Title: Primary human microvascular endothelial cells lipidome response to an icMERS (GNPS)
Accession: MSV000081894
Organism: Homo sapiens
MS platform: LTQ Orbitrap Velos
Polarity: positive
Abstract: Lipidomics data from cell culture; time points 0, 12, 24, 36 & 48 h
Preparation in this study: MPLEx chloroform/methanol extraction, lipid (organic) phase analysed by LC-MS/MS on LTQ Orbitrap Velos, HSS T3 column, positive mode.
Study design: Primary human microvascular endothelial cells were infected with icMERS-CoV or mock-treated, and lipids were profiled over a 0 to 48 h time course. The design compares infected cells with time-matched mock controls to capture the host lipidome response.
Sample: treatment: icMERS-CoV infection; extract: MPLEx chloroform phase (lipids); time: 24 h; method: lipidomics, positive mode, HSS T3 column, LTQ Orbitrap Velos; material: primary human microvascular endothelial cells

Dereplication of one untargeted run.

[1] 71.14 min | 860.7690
95.0850	37.0 C7H11+
97.1006	15.8 C7H13+
109.1007	28.1 C8H13+
121.1007	29.0 C9H13+
123.1164	19.4 C9H15+
135.1165	24.5 C10H15+
137.1323	11.3 C10H17+
149.1321	14.9 C11H17+
184.0728	83.6
185.0764	16.2
237.2209	13.0 C16H29O+
251.2367	12.7 C17H31O+
265.2518	20.1 C18H33O+
339.2881	14.7 C21H39O3+
547.4698	9.4 C35H63O4+
549.4855	14.0 C35H65O4+
561.4862	100.0 C36H65O4+
562.4898	21.4
563.5017	66.8 C36H67O4+
564.5050	13.6
575.5015	75.6 C37H67O4+
576.5048	15.3
587.5011	34.1 C38H67O4+
589.5175	74.9 C38H69O4+
590.5201	16.9
601.5168	27.4 C39H69O4+
603.5332	13.1 C39H71O4+
615.5330	12.5 C40H71O4+
Level 3: TG 51:3 | C54H98O6 | [M+NH4]+.

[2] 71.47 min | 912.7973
91.0537	29.7 C7H7+
93.0693	32.5 C7H9+
95.0850	83.7 C7H11+
97.1006	32.1 C7H13+
105.0694	23.5 C8H9+
107.0851	25.7 C8H11+
109.1007	59.0 C8H13+
119.0851	29.8 C9H11+
121.1007	62.7 C9H13+
123.1164	38.7 C9H15+
131.0850	21.5 C10H11+
133.1008	27.0 C10H13+
135.1165	53.1 C10H15+
149.1321	26.2 C11H17+
184.0728	30.1
203.1789	25.3 C15H23+
265.2517	31.8 C18H33O+
315.2671	24.1 C22H35O+
339.2883	34.0 C21H39O3+
563.5020	100.0 C36H67O4+
575.5016	50.2 C37H67O4+
589.5178	50.0 C38H69O4+
613.5167	99.4 C40H69O4+
615.5323	25.8 C40H71O4+
627.5322	53.5 C41H71O4+
639.5322	42.0 C42H71O4+
641.5486	40.2 C42H73O4+
653.5475	30.7 C43H73O4+
triacylglycerol; TG 55:5; C58H102O6; [M+NH4]+.

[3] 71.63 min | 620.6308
95.0851	5.6 C7H11+
109.1009	3.5
123.1166	2.1
282.3151	13.8 C19H40N+
298.3098	97.0 C19H40NO+
299.3130	6.8
308.3306	2.9
326.3413	14.8 C21H44NO+
338.3776	40.1 C23H48N+
339.3811	4.8
354.3725	100.0 C23H48NO+
355.3755	8.1
364.3931	4.9 C25H50N+
382.4035	30.7 C25H52NO+
383.4071	3.9
The ion is C41H82NO2+. Confidence 0.97.

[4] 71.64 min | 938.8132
91.0537	55.8 C7H7+
93.0694	49.9 C7H9+
95.0850	100.0 C7H11+
97.1006	32.9 C7H13+
105.0694	44.3 C8H9+
107.0851	39.3 C8H11+
109.1008	61.8 C8H13+
111.1164	13.6 C8H15+
117.0695	29.3 C9H9+
119.0852	44.1 C9H11+
121.1008	67.2 C9H13+
123.1165	30.6 C9H15+
131.0852	44.7 C10H11+
133.1008	40.2 C10H13+
135.1165	54.1 C10H15+
137.1322	13.9 C10H17+
145.1008	31.5 C11H13+
147.1166	22.6 C11H15+
149.1321	23.9 C11H17+
159.1164	20.0 C12H15+
161.1320	15.8 C12H17+
163.1476	13.2 C12H19+
171.1165	14.0 C13H15+
173.1321	17.1 C13H17+
201.1634	14.7 C15H21+
203.1789	20.6 C15H23+
339.2885	13.6 C21H39O3+
591.5332	15.6 C38H71O4+
C60H108NO6+; most likely C60H104O6 as [M+NH4]+. No structure assigned. Confidence 0.98.

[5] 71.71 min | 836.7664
93.0693	8.1 C7H9+
95.0850	100.0 C7H11+
97.1006	35.0 C7H13+
107.0850	6.6 C8H11+
109.1007	60.8 C8H13+
111.1164	15.6 C8H15+
121.1008	23.2 C9H13+
123.1164	38.1 C9H15+
135.1165	26.6 C10H15+
137.1322	19.4 C10H17+
149.1320	13.2 C11H17+
151.1477	9.8 C11H19+
165.1635	6.2 C12H21+
184.0728	16.2
211.2052	6.1 C14H27O+
225.2212	8.8 C15H29O+
239.2361	19.8 C16H31O+
247.2417	6.8 C18H31+
265.2516	15.5 C18H33O+
313.2726	9.5 C19H37O3+
523.4710	8.0 C33H63O4+
537.4861	50.5 C34H65O4+
549.4868	13.4 C35H65O4+
551.5024	16.0 C35H67O4+
563.5021	66.2 C36H67O4+
565.5160	11.1 C36H69O4+
577.5165	36.4 C37H69O4+
591.5331	17.1 C38H71O4+
Level 3: TG 49:1 | C52H98O6 | [M+NH4]+.

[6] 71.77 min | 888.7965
93.0693	3.1
95.0849	14.7 C7H11+
97.1006	7.4 C7H13+
107.0850	3.1
109.1007	10.0 C8H13+
111.1164	4.3 C8H15+
121.1007	9.9 C9H13+
123.1165	5.4 C9H15+
135.1165	10.9 C10H15+
137.1321	3.0
149.1320	5.7 C11H17+
151.1476	3.2
163.1476	3.4
233.2257	2.7
247.2412	4.9 C18H31+
251.2363	7.5 C17H31O+
265.2517	15.9 C18H33O+
339.2882	6.4 C21H39O3+
563.5023	4.4 C36H67O4+
575.5015	16.1 C37H67O4+
577.5164	3.0
589.5175	100.0 C38H69O4+
590.5209	2.6
591.5329	7.5 C38H71O4+
601.5178	4.3 C39H69O4+
603.5323	46.9 C39H71O4+
615.5332	5.3 C40H71O4+
617.5483	13.4 C40H73O4+
Lipid: TG 53:3 (C56H102O6, [M+NH4]+).

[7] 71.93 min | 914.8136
91.0538	13.4 C7H7+
93.0695	31.6 C7H9+
95.0851	100.0 C7H11+
97.1007	35.7 C7H13+
105.0696	10.2 C8H9+
107.0852	27.2 C8H11+
109.1008	65.7 C8H13+
111.1165	16.0 C8H15+
119.0852	10.2 C9H11+
121.1008	57.2 C9H13+
123.1165	29.8 C9H15+
133.1010	10.7 C10H13+
135.1166	49.1 C10H15+
137.1323	15.9 C10H17+
147.1167	9.4 C11H15+
149.1322	23.9 C11H17+
151.1480	11.5 C11H19+
161.1320	9.0 C12H17+
163.1479	15.9 C12H19+
247.2416	10.6 C18H31+
265.2519	20.7 C18H33O+
339.2883	10.8 C21H39O3+
589.5186	8.8 C38H69O4+
601.5173	13.3 C39H69O4+
603.5330	10.6 C39H71O4+
615.5330	30.6 C40H71O4+
616.5373	9.0
617.5494	12.8 C40H73O4+
Level 3: TG 55:4 | C58H104O6 | [M+NH4]+. Only the total of carbons and double bonds is known.

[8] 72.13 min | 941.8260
91.0536	11.5 C7H7+
93.0693	20.5 C7H9+
95.0850	55.3 C7H11+
97.1006	21.7 C7H13+
105.0692	12.9 C8H9+
107.0851	20.8 C8H11+
109.1007	36.4 C8H13+
119.0851	13.3 C9H11+
121.1007	40.4 C9H13+
123.1164	18.8 C9H15+
133.1009	12.4 C10H13+
135.1165	34.5 C10H15+
149.1320	20.0 C11H17+
163.1476	11.4 C12H19+
265.2517	26.5 C18H33O+
339.2876	14.8 C21H39O3+
590.5213	14.1
591.5333	21.6
592.5364	36.1
603.5327	27.8
604.5363	51.4
618.5522	13.4
628.5362	23.6
641.5481	46.0 C42H73O4+
642.5515	100.0
654.5503	12.7
656.5703	11.1
668.5658	14.5
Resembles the [M+NH4]+ spectrum of TG 55:5 (m/z 912.8015); the precursor differs by +CH3N. Formula C59H105NO6, [M+NH4]+. Treat the relationship as a lead only.

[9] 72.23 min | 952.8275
91.0537	37.7 C7H7+
93.0693	27.1 C7H9+
95.0849	67.8 C7H11+
97.1006	24.3 C7H13+
105.0694	29.2 C8H9+
107.0851	25.3 C8H11+
109.1007	45.0 C8H13+
117.0694	21.6 C9H9+
119.0851	35.6 C9H11+
121.1007	43.3 C9H13+
123.1164	23.0 C9H15+
131.0852	34.8 C10H11+
133.1008	33.5 C10H13+
135.1165	33.1 C10H15+
145.1007	23.8 C11H13+
147.1165	21.5 C11H15+
149.1320	18.5 C11H17+
201.1634	19.3 C15H21+
203.1789	30.3 C15H23+
265.2518	23.0 C18H33O+
339.2881	18.0 C21H39O3+
341.3039	37.5 C21H41O3+
605.5488	100.0 C39H73O4+
629.5481	28.9 C41H73O4+
631.5640	49.1 C41H75O4+
633.5800	18.2 C41H77O4+
651.5319	43.5 C43H71O4+
653.5481	47.8 C43H73O4+
Level 3: TG 58:6 | C61H106O6 | [M+NH4]+.

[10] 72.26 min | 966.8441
91.0537	50.8 C7H7+
93.0693	48.3 C7H9+
95.0849	100.0 C7H11+
97.1006	36.1 C7H13+
105.0694	37.0 C8H9+
107.0850	40.8 C8H11+
109.1007	65.3 C8H13+
111.1163	16.1 C8H15+
117.0694	20.1 C9H9+
119.0851	40.2 C9H11+
121.1007	68.8 C9H13+
123.1164	30.9 C9H15+
131.0851	33.3 C10H11+
133.1007	33.1 C10H13+
135.1164	61.5 C10H15+
145.1008	29.5 C11H13+
147.1164	19.1 C11H15+
149.1320	29.2 C11H17+
159.1162	16.6 C12H15+
161.1320	15.9 C12H17+
173.1320	18.5 C13H17+
187.1475	14.1 C14H19+
203.1789	19.6 C15H23+
265.2517	13.5 C18H33O+
315.2674	16.9 C22H35O+
617.5487	29.6 C40H73O4+
653.5475	15.0 C43H73O4+
667.5641	20.7 C44H75O4+
[M+NH4]+ of TG 59:6, C62H108O6 (rule-based lipid annotation).

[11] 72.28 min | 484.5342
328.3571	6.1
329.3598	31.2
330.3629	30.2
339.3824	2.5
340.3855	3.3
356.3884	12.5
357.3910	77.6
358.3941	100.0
No confident match or formula.

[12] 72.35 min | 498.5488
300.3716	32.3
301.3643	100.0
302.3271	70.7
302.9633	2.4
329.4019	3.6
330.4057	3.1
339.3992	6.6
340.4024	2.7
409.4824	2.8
Unassigned.

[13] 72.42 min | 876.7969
93.0693	2.2
95.0849	16.6 C7H11+
97.1006	7.2 C7H13+
109.1007	12.4 C8H13+
111.1164	3.6
121.1007	9.5 C9H13+
123.1165	7.7 C9H15+
135.1165	9.4 C10H15+
137.1321	4.4 C10H17+
149.1320	4.4 C11H17+
151.1477	2.2
163.1477	2.4
219.2106	3.1
237.2209	2.7
239.2363	7.3 C16H31O+
247.2413	4.9 C18H31+
265.2517	14.9 C18H33O+
267.2670	2.5
313.2728	7.9 C19H37O3+
339.2880	8.2 C21H39O3+
341.3039	5.5 C21H41O3+
549.4860	5.1 C35H65O4+
551.5018	6.7 C35H67O4+
575.5017	28.0 C37H67O4+
577.5170	100.0 C37H69O4+
579.5321	17.0 C37H71O4+
603.5327	52.7 C39H71O4+
605.5487	27.2 C39H73O4+
[M+NH4]+ of TG 52:2, C55H102O6 (rule-based lipid annotation).

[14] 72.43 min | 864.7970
93.0693	8.6 C7H9+
95.0849	100.0 C7H11+
97.1006	39.2 C7H13+
107.0850	7.8 C8H11+
109.1007	64.6 C8H13+
111.1164	17.4 C8H15+
121.1007	27.0 C9H13+
123.1164	35.1 C9H15+
125.1319	5.1 C9H17+
135.1165	26.2 C10H15+
137.1321	19.3 C10H17+
149.1319	12.3 C11H17+
151.1476	10.1 C11H19+
165.1632	9.1 C12H21+
239.2364	17.2 C16H31O+
247.2416	8.3 C18H31+
253.2521	6.3 C17H33O+
265.2519	15.2 C18H33O+
279.2672	6.3 C19H35O+
313.2729	8.2 C19H37O3+
537.4878	6.0 C34H65O4+
551.5024	19.6 C35H67O4+
563.5018	22.6 C36H67O4+
565.5171	57.2 C36H69O4+
577.5173	43.6 C37H69O4+
579.5314	6.8 C37H71O4+
591.5335	74.1 C38H71O4+
605.5494	11.6 C39H73O4+
triacylglycerol; TG 51:1; C54H102O6; [M+NH4]+.

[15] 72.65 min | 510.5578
272.2940	10.2 C17H38NO+
282.3146	12.4 C19H40N+
300.3250	100.0 C19H42NO+
310.3458	64.2 C21H44N+
314.3409	4.7 C20H44NO+
328.3566	2.9
338.3769	14.5 C23H48N+
340.3926	17.4 C23H50N+
352.3926	9.6 C24H50N+
356.3875	18.5 C23H50NO+
380.4235	8.4 C26H54N+
422.4707	10.5 C29H60N+
464.5173	3.5
510.5565	6.2 precursor
The ion is C34H72NO+. Confidence 0.97.

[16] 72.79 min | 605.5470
93.0693	17.6 C7H9+
95.0849	100.0 C7H11+
96.0882	3.2
97.0641	2.8
97.1006	47.1 C7H13+
99.0797	3.3
107.0850	15.2 C8H11+
109.1007	63.5 C8H13+
111.0799	3.4
111.1163	18.5 C8H15+
113.0955	2.4
121.1007	38.6 C9H13+
123.1164	23.4 C9H15+
125.1318	2.4
135.1164	34.8 C10H15+
136.1197	2.3
137.1321	10.0 C10H17+
149.1320	15.8 C11H17+
163.1474	4.5 C12H19+
165.1630	3.5
247.2413	5.7 C18H31+
265.2515	7.7 C18H33O+
294.3138	4.4
300.3259	2.9
352.3936	4.2
356.3889	3.2
588.6414	4.3
605.5499	11.5 precursor
C39H73O4+; most likely C39H74O5 as [M+H-H2O]+. No structure assigned. Confidence 0.93.

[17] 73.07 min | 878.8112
95.0850	18.9 C7H11+
97.1006	11.3 C7H13+
109.1007	14.6 C8H13+
111.1164	5.5 C8H15+
121.1007	6.2 C9H13+
123.1164	11.6 C9H15+
135.1163	6.7 C10H15+
137.1321	6.0 C10H17+
149.1320	4.9 C11H17+
151.1478	2.9
163.1478	2.1
165.1627	2.1
184.0729	23.6
239.2363	11.5 C16H31O+
247.2409	4.0 C18H31+
265.2514	12.0 C18H33O+
267.2678	7.1 C18H35O+
313.2734	6.3 C19H37O3+
339.2865	2.4
341.3041	7.0 C21H41O3+
551.5009	10.0 C35H67O4+
577.5170	100.0 C37H69O4+
578.5222	4.3
579.5322	93.1 C37H71O4+
605.5483	93.9 C39H73O4+
607.5635	12.2 C39H75O4+
633.5796	3.4
650.6777	2.2
[M+NH4]+ of TG 52:1, C55H104O6 (rule-based lipid annotation).

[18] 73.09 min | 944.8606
93.0693	22.8 C7H9+
95.0850	100.0 C7H11+
97.1006	51.6 C7H13+
107.0851	22.8 C8H11+
109.1008	72.2 C8H13+
111.1164	24.8 C8H15+
121.1008	58.3 C9H13+
123.1164	34.7 C9H15+
135.1165	53.8 C10H15+
137.1322	18.1 C10H17+
149.1320	31.0 C11H17+
151.1478	9.1 C11H19+
163.1476	12.1 C12H19+
165.1632	8.0 C12H21+
247.2410	11.8 C18H31+
265.2518	24.3 C18H33O+
279.2673	8.6 C19H35O+
293.2833	10.4 C20H37O+
339.2885	7.7 C21H39O3+
367.3191	6.6 C23H43O3+
603.5325	11.4 C39H71O4+
617.5488	27.3 C40H73O4+
618.5529	9.7
631.5640	22.2 C41H75O4+
632.5686	7.7
645.5798	46.0 C42H77O4+
646.5831	18.6
659.5937	8.0 C43H79O4+
Level 3: TG 57:3 | C60H110O6 | [M+NH4]+.

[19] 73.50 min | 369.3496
95.0850	4.0 C7H11+
97.1006	1.9 C7H13+
109.1007	5.7 C8H13+
121.1008	3.0 C9H13+
123.1165	3.6 C9H15+
133.1007	2.4 C10H13+
135.1165	9.4 C10H15+
147.1165	13.4 C11H15+
149.1320	5.0 C11H17+
161.1320	12.6 C12H17+
163.1478	2.7 C12H19+
175.1477	5.5 C13H19+
189.1634	4.2 C14H21+
201.1634	2.4 C15H21+
203.1790	4.0 C15H23+
205.1945	2.0 C15H25+
215.1788	4.9 C16H23+
217.1948	2.1 C16H25+
219.2103	2.0 C16H27+
229.1946	3.0 C17H25+
233.2256	3.8 C17H29+
243.2100	6.3 C18H27+
247.2415	2.4 C18H31+
257.2257	4.2 C19H29+
259.2414	5.3 C19H31+
273.2567	3.4 C20H33+
287.2725	4.1 C21H35+
369.3507	100.0 precursor
The ion is C27H45+. Confidence 1.00.

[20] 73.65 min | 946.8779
95.0849	37.7 C7H11+
97.1006	22.1 C7H13+
109.1007	28.4 C8H13+
111.1164	13.2 C8H15+
121.1007	15.6 C9H13+
123.1164	17.8 C9H15+
135.1164	15.6 C10H15+
137.1321	9.9 C10H17+
149.1319	9.1 C11H17+
151.1478	7.2 C11H19+
265.2517	15.6 C18H33O+
293.2835	7.6 C20H37O+
321.3137	9.5 C22H41O+
563.5018	22.0 C36H67O4+
577.5167	27.1 C37H69O4+
591.5326	46.2 C38H71O4+
605.5488	24.3 C39H73O4+
617.5492	7.9 C40H73O4+
619.5642	51.0 C40H75O4+
631.5624	9.3 C41H75O4+
633.5793	24.6 C41H77O4+
645.5796	42.4 C42H77O4+
647.5952	100.0 C42H79O4+
659.5952	20.9 C43H79O4+
661.6113	16.4 C43H81O4+
673.6106	48.1 C44H81O4+
675.6257	11.2 C44H83O4+
687.6259	25.6 C45H83O4+
Lipid: TG 57:2 (C60H112O6, [M+NH4]+).

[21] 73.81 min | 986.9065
95.0848	16.0 C7H11+
97.1006	10.8 C7H13+
109.1005	10.9 C8H13+
111.1159	8.8 C8H15+
121.1001	7.0 C9H13+
123.1164	9.7 C9H15+
132.1679	4.2
135.1161	11.0 C10H15+
149.1335	4.6
214.0778	4.9
247.2405	4.8 C18H31+
261.3239	4.3
265.2506	17.8 C18H33O+
299.7647	4.9
349.3414	6.9
489.8577	5.3
555.5457	4.1
578.6459	4.4
603.5315	44.0 C39H71O4+
631.5630	39.7 C41H75O4+
658.3318	4.5
659.5946	35.2 C43H79O4+
687.6261	100.0 C45H83O4+
715.6555	9.4 C47H87O4+
738.8396	5.2
751.4628	4.2
783.8766	4.8
832.3262	4.3
triacylglycerol; TG 60:3; C63H116O6; [M+NH4]+.

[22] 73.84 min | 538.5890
160.1690	2.2
300.3252	23.6 C19H42NO+
338.3772	28.6 C23H48N+
342.3719	3.4
356.3878	82.0 C23H50NO+
366.4084	5.4 C25H52N+
370.4037	2.3
384.4190	100.0 C25H54NO+
408.4548	2.6
412.4496	2.1
426.4655	13.1 C28H60NO+
482.5281	2.8
538.5849	5.5 precursor
The ion is C36H76NO+. Confidence 0.96.
